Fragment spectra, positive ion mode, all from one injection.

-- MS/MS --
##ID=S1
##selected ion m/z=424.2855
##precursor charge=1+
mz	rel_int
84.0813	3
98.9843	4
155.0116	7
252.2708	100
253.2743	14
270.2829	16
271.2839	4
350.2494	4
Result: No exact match. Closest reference: LPE O-16:1 ([M+H]+ 438.2979), shifted by -14.0157 (-CH2). Ion C20H43NO6P+, neutral C20H42NO6P. Probably one CH2 fewer (demethylated form or lower homolog); the site is not known. Treat the relationship as a lead only. Eluted at 388 s.
Peak formulas, by exact mass: 84.0813 = C5H10N+; 98.9843 = H4O4P+; 252.2708 = C17H34N+

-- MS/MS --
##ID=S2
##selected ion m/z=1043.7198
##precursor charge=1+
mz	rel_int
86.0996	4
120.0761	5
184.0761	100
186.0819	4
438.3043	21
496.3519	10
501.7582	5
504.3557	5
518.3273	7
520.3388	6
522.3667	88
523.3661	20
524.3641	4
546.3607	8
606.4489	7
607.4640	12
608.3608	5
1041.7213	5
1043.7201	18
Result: Composition C52H105N2O14P2+; not identified further. Likely class: Glycerophospholipids. Estimated probability 0.99. Eluted at 406 s.
Peak formulas, by exact mass: 184.0761 = C12H10NO+; 606.4489 = C32H65NO7P+

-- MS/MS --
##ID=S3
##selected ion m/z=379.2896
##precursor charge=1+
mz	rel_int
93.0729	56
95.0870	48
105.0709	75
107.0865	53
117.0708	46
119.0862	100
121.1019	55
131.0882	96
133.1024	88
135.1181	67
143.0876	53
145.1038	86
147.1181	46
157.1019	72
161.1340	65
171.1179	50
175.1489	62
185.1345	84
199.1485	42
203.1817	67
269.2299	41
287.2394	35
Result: C23H39O4+; most likely C23H38O4 as [M+H]+. No structure assigned. Likely class: Glycerolipids. Estimated probability 0.94. Eluted at 462 s.
Peak formulas, by exact mass: 95.0870 = C7H11+; 105.0709 = C8H9+; 107.0865 = C8H11+; 117.0708 = C9H9+; 119.0862 = C9H11+; 121.1019 = C9H13+; 133.1024 = C10H13+; 135.1181 = C10H15+; 147.1181 = C11H15+; 157.1019 = C12H13+; 161.1340 = C12H17+; 171.1179 = C13H15+; 175.1489 = C13H19+; 185.1345 = C14H17+; 199.1485 = C15H19+; 203.1817 = C15H23+; 287.2394 = C20H31O+ (loss of C3H8O3)

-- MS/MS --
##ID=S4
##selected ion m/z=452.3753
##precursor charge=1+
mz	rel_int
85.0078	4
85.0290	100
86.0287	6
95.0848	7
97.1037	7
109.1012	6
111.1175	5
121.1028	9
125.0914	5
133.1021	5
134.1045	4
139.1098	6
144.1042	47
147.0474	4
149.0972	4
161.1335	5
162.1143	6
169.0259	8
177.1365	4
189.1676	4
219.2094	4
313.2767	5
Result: Composition C27H50NO4+; not identified further. Likely class: Fatty Acyls. Estimated probability 0.99. Eluted at 485 s.
Peak formulas, by exact mass: 85.0290 = C4H5O2+; 95.0848 = C7H11+; 109.1012 = C8H13+; 111.1175 = C8H15+; 121.1028 = C9H13+; 133.1021 = C10H13+; 139.1098 = C9H15O+; 161.1335 = C12H17+; 162.1143 = C7H16NO3+; 313.2767 = C19H37O3+

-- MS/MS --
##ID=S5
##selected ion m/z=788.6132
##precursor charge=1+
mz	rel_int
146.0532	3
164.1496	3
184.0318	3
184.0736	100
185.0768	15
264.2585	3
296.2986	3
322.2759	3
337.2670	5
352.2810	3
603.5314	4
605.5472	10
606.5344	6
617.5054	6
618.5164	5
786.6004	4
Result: C44H87NO8P+; most likely C44H86NO8P as [M+H]+. No structure assigned. Likely class: Glycerophospholipids. Estimated probability 0.93. Eluted at 610 s.
Peak formulas, by exact mass: 618.5164 = C35H73NO5P+

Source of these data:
Sample origin: Mus musculus
Instrument: maXis
Study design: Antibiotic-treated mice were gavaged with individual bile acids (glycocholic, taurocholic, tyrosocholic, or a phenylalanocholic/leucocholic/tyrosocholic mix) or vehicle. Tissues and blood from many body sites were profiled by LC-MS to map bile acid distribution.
Sample metadata: material: stomach; health: healthy; extract: methanol-water (7:3); background: antibiotic treated (ampicillin, vancomycin, neomycin, metronidazole); treatment: gavage of phenylalanocholic, leucocholic and tyrosocholic acid mix; method: C18 reverse phase, ESI positive, maXis Impact HD
Dataset: Antibiotic Mice All Tissue
